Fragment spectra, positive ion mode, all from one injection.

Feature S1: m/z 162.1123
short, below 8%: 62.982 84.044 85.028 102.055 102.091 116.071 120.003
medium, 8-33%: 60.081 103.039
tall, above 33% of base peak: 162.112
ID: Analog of 4-aminovaleric acid betaine (CC(CCC(=O)[O-])[N+](C)(C)C); mass difference +1.9793, +O -CH2. Ion C7H16NO3+, neutral C7H15NO3. The scaffold is a hypothesis. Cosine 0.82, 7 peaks. tR 0.3 min.

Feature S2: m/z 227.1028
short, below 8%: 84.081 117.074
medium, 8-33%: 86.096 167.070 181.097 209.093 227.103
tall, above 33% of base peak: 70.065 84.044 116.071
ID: Tentative: PyroGlu-Pro (C10H14N2O4, [M+H]+), O=C1CCC(C(=O)N2CCCC2C(=O)O)N1, or a close isomer. Belongs to Organic acids and derivatives > Carboxylic acids and derivatives. tR 0.6 min.

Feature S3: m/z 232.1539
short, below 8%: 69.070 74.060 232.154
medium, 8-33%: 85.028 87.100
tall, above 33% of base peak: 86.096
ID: Ion formula C11H22NO4+; adduct and structure open. Confidence 1.00. tR 0.8 min.

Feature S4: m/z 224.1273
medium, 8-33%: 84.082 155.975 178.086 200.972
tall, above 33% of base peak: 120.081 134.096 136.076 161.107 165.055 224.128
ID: Ion formula C12H18NO3+; adduct and structure open. Likely class: Carboxylic acids and derivatives. Confidence 0.92. tR 1.4 min.

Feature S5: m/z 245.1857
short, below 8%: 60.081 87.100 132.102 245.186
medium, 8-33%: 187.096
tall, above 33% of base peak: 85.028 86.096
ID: Tentative: Leucylleucine (C12H24N2O3, [M+H]+), CC(C)CC(N)C(=O)NC(CC(C)C)C(=O)O, or a close isomer. The spectrum does not separate it from H-Leu-Ile-OH (CCC(C)C(NC(=O)C(N)CC(C)C)C(=O)O). (Carboxylic acids and derivatives). tR 1.8 min.

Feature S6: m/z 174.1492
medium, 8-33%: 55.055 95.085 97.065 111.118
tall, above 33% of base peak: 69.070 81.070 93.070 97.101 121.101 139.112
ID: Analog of 4S-Hydroxy-2E-nonenal (CCCCCC(O)C=CC=O); mass difference +17.0265, +H3N. That gives C9H20NO2+. Likely change: ammonia added, most simply the ammonium adduct of the same compound. The formula is firmer than the structure. tR 2.4 min.

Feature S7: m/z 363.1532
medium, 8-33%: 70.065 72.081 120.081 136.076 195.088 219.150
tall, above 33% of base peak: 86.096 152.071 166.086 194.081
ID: Likely formula C18H22N2O6 ([M+H]+, ion C18H23N2O6+). Confidence 0.94. tR 2.6 min.

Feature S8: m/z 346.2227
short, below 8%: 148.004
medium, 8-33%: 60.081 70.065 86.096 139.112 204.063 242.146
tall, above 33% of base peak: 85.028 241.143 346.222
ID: [M+H]+ of CAR 10:1;O2, C17H31NO6 (rule-based lipid annotation). The places of the oxygens and of any double bond are not determined. tR 2.8 min.

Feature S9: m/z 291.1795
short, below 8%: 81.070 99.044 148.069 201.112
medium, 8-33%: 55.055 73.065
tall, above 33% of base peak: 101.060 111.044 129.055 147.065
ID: Likely formula C14H26O6 ([M+H]+, ion C14H27O6+). Likely class: Fatty Acyls. Confidence 0.95. tR 3.0 min.

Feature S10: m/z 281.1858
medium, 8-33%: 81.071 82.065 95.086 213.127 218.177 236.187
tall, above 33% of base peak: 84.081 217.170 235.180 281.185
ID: Likely formula C15H24N2O3 ([M+H]+, ion C15H25N2O3+). Confidence 0.89. tR 3.0 min.

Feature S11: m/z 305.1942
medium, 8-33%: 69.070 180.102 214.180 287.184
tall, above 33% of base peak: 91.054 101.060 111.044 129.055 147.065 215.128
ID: Likely formula C15H28O6 ([M+H]+, ion C15H29O6+). Likely class: Fatty Acyls. Confidence 0.96. tR 3.4 min.
Candidates for C15H28O6 [M+H]+, with the chance of each: CC(C)(CO)COC(=O)CCCCC(=O)OCCCCO (in silico) 0.09; O=C(CCCCC(=O)OCCCCCO)OCCCCO (in silico) 0.06; none of these 0.85

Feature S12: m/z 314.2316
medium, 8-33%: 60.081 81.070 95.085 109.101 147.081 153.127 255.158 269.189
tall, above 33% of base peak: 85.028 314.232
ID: CAR 10:1, C17H31NO4, [M+H]+; acylcarnitine by its class-specific fragments. tR 3.7 min.

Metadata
Organism: Mus musculus
Instrument: Q-Exactive
Study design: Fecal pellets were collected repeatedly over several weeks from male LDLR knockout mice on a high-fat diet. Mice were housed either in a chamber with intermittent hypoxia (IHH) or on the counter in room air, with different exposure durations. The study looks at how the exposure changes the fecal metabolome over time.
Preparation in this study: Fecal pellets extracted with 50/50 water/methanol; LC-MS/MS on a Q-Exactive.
Latitude and longitude as deposited: 32.84 N, 117.26 W
Setting: On counter
Treatment: room air control
Time: collection 17
Dose: 8 weeks
Material: feces
Medium: high-fat diet
Extract: 50/50 water/methanol
Genotype: LDLR knockout
Cage: 4
Study: Mouse Fecal Metabolites
